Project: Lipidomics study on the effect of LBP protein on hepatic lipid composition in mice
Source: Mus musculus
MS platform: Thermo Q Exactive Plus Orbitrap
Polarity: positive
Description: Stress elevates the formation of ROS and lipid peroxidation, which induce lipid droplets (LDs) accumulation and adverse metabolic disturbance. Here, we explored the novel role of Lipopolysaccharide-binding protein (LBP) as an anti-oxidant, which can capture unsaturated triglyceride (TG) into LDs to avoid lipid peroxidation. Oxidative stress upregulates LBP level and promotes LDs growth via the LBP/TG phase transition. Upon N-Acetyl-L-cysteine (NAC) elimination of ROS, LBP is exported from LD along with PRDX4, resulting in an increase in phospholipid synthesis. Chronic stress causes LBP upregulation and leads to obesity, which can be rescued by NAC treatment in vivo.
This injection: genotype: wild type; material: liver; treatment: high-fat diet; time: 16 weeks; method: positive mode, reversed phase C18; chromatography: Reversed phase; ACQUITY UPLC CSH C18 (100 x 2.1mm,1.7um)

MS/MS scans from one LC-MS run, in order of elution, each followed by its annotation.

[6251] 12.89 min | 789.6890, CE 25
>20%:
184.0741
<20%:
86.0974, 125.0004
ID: Ion C45H94N2O6P+, likely [M+H]+ of C45H93N2O6P; structure open. Likely class: Sphingolipids. Confidence 0.97.
Peak formulas, by exact mass: 86.0974: C5H12N+ | 184.0741: C5H15NO4P+

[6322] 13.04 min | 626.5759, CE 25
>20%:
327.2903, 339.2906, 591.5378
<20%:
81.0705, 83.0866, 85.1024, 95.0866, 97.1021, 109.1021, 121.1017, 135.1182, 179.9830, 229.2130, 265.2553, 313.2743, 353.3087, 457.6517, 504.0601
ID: Lipid: DG 17:0_18:1 (C38H72O5, [M+NH4]+).
Peak formulas, by exact mass: 81.0705: C6H9+ | 83.0866: C6H11+ | 85.1024: C6H13+ | 95.0866: C7H11+ | 97.1021: C7H13+ | 109.1021: C8H13+ | 135.1182: C10H15+ | 265.2553: C18H33O+ | 353.3087: C22H41O3+ | 591.5378: C38H71O4+

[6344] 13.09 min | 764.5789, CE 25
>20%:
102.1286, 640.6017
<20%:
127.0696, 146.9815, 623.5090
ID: Unknown.

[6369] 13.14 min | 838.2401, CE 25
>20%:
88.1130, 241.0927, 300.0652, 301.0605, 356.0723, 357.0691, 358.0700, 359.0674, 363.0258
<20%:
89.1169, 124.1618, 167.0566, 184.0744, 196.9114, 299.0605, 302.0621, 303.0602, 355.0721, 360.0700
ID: Unassigned.

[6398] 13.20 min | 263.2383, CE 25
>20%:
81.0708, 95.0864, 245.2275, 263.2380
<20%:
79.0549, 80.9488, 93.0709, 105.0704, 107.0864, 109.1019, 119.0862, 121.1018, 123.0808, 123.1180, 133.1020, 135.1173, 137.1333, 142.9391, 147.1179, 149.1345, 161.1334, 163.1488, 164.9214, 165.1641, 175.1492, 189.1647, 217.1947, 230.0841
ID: The ion is C18H31O+. Likely class: Fatty Acyls. Confidence 1.00.
Peak formulas, by exact mass: 79.0549: C6H7+ | 81.0708: C6H9+ | 93.0709: C7H9+ | 95.0864: C7H11+ | 105.0704: C8H9+ | 107.0864: C8H11+ | 109.1019: C8H13+ | 119.0862: C9H11+ | 121.1018: C9H13+ | 123.0808: C8H11O+ | 123.1180: C9H15+ | 133.1020: C10H13+ | 135.1173: C10H15+ | 137.1333: C10H17+ | 147.1179: C11H15+ | 149.1345: C11H17+ | 161.1334: C12H17+ | 163.1488: C12H19+ | 175.1492: C13H19+ | 189.1647: C14H21+ | 245.2275: C18H29+ | 263.2380: C18H31O+ (precursor)

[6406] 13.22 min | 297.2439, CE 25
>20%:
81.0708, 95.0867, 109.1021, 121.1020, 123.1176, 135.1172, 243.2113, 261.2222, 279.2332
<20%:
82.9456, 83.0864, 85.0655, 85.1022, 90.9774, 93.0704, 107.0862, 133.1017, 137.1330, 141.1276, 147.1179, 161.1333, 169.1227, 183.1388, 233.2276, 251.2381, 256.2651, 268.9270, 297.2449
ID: The ion is C18H33O3+. Confidence 1.00.
Peak formulas, by exact mass: 81.0708: C6H9+ | 83.0864: C6H11+ | 85.0655: C5H9O+ | 85.1022: C6H13+ | 93.0704: C7H9+ | 95.0867: C7H11+ | 107.0862: C8H11+ | 109.1021: C8H13+ | 121.1020: C9H13+ | 123.1176: C9H15+ | 133.1017: C10H13+ | 135.1172: C10H15+ | 137.1330: C10H17+ | 141.1276: C9H17O+ | 147.1179: C11H15+ | 161.1333: C12H17+ | 183.1388: C11H19O2+ | 233.2276: C17H29+ | 251.2381: C17H31O+ | 279.2332: C18H31O2+ | 297.2449: C18H33O3+ (precursor)

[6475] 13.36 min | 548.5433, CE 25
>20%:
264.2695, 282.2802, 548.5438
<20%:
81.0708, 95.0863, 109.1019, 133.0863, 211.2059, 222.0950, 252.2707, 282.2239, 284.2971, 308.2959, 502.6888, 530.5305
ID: ceramide; Cer 18:1;O2/18:0; C36H71NO3; [M+H-H2O]+.
Peak formulas, by exact mass: 95.0863: C7H11+ | 109.1019: C8H13+ | 252.2707: C17H34N+ | 284.2971: C18H38NO+ | 548.5438: C36H70NO2+ (precursor)

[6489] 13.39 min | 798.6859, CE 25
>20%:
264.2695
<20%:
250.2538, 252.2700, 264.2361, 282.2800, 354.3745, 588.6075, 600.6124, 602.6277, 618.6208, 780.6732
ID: Lipid: HexCer 18:1;O2/23:0 (C47H91NO8, [M+H]+). Double-bond positions are not determined.
Peak formulas, by exact mass: 252.2700: C17H34N+ | 600.6124: C41H78NO+

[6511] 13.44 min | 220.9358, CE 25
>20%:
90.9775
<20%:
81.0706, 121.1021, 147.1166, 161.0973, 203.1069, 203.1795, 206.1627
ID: Unassigned.

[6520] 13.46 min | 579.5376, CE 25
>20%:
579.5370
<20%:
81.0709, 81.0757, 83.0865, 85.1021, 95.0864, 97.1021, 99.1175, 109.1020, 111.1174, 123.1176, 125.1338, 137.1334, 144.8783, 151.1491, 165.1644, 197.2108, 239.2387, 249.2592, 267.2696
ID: The ion is C37H71O4+. Likely class: Glycerolipids. Confidence 0.99.
Peak formulas, by exact mass: 81.0709: C6H9+ | 83.0865: C6H11+ | 85.1021: C6H13+ | 95.0864: C7H11+ | 97.1021: C7H13+ | 99.1175: C7H15+ | 109.1020: C8H13+ | 111.1174: C8H15+ | 123.1176: C9H15+ | 125.1338: C9H17+ | 137.1334: C10H17+ | 151.1491: C11H19+ | 165.1644: C12H21+ | 239.2387: C16H31O+ | 249.2592: C18H33+ | 267.2696: C18H35O+ | 579.5370: C37H71O4+ (precursor)

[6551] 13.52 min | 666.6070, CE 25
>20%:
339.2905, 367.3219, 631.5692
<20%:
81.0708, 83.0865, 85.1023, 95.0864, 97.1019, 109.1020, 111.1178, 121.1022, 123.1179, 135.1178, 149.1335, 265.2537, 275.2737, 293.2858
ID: Level 3: DG 18:1_20:1 | C41H76O5 | [M+NH4]+.
Peak formulas, by exact mass: 81.0708: C6H9+ | 83.0865: C6H11+ | 95.0864: C7H11+ | 97.1019: C7H13+ | 109.1020: C8H13+ | 121.1022: C9H13+ | 135.1178: C10H15+ | 293.2858: C20H37O+ | 631.5692: C41H75O4+

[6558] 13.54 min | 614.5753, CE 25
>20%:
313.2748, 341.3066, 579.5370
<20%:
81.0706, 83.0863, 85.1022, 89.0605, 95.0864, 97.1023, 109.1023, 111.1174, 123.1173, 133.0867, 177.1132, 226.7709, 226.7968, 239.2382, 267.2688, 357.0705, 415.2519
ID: diacylglycerol; DG 16:0_18:0; C37H72O5; [M+NH4]+.
Peak formulas, by exact mass: 81.0706: C6H9+ | 83.0863: C6H11+ | 85.1022: C6H13+ | 95.0864: C7H11+ | 97.1023: C7H13+ | 109.1023: C8H13+ | 123.1173: C9H15+ | 239.2382: C16H31O+ | 341.3066: C21H41O3+

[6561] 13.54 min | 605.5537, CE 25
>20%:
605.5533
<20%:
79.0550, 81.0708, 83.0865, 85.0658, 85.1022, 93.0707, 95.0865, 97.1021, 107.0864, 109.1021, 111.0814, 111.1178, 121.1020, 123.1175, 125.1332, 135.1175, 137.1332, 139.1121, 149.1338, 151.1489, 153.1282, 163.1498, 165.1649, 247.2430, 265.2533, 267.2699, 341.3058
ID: The ion is C39H73O4+. Likely class: Glycerolipids. Confidence 1.00.
Peak formulas, by exact mass: 79.0550: C6H7+ | 81.0708: C6H9+ | 83.0865: C6H11+ | 85.0658: C5H9O+ | 85.1022: C6H13+ | 93.0707: C7H9+ | 95.0865: C7H11+ | 97.1021: C7H13+ | 107.0864: C8H11+ | 109.1021: C8H13+ | 111.0814: C7H11O+ | 111.1178: C8H15+ | 121.1020: C9H13+ | 123.1175: C9H15+ | 125.1332: C9H17+ | 135.1175: C10H15+ | 137.1332: C10H17+ | 139.1121: C9H15O+ | 149.1338: C11H17+ | 151.1489: C11H19+ | 153.1282: C10H17O+ | 163.1498: C12H19+ | 165.1649: C12H21+ | 267.2699: C18H35O+ | 605.5533: C39H73O4+ (precursor)

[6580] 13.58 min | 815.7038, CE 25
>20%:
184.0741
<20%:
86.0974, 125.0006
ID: [M+H]+ of SM 42:1;O2, C47H95N2O6P. Confidence 0.92.
Peak formulas, by exact mass: 86.0974: C5H12N+ | 184.0741: C5H15NO4P+

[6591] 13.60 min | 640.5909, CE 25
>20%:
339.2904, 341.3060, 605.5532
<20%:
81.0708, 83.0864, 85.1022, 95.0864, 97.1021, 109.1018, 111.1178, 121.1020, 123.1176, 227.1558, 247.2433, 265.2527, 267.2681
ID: Lipid: DG 18:0_18:1 (C39H74O5, [M+NH4]+).
Peak formulas, by exact mass: 81.0708: C6H9+ | 83.0864: C6H11+ | 95.0864: C7H11+ | 97.1021: C7H13+ | 109.1018: C8H13+ | 605.5532: C39H73O4+

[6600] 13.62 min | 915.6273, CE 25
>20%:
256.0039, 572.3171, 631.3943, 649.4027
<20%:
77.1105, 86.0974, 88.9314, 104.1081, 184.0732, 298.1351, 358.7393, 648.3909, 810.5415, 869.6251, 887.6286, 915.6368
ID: The ion is C52H93KO8P+. This ion alone may not settle the call. Confidence 0.92.
Peak formulas, by exact mass: 631.3943: C35H61KO5P+ | 649.4027: C35H63KO6P+ | 869.6251: C51H91KO6P+ | 915.6368: C52H93KO8P+ (precursor)

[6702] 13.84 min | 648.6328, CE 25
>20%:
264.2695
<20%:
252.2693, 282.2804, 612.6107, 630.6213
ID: ceramide; Cer 18:1;O2/24:1; C42H81NO3; [M+H]+.
Peak formulas, by exact mass: 612.6107: C42H78NO+ | 630.6213: C42H80NO2+

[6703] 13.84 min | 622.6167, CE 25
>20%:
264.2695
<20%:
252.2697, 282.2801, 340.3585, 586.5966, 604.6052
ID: Cer 18:1;O2/22:0, C40H79NO3, [M+H]+; ceramide by its class-specific fragments. Double-bond positions are not determined.
Peak formulas, by exact mass: 252.2697: C17H34N+

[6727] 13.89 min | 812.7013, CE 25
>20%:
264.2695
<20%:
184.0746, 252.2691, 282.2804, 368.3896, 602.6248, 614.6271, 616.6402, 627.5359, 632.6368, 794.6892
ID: Lipid: HexCer 18:1;O2/24:0 (C48H93NO8, [M+H]+). Double-bond positions are not determined.
Peak formulas, by exact mass: 614.6271: C42H80NO+

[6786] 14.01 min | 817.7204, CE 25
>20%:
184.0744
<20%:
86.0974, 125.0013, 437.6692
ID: [M+H]+ of SM 42:0;O2, C47H97N2O6P (rule-based lipid annotation).
Peak formulas, by exact mass: 184.0744: C5H15NO4P+
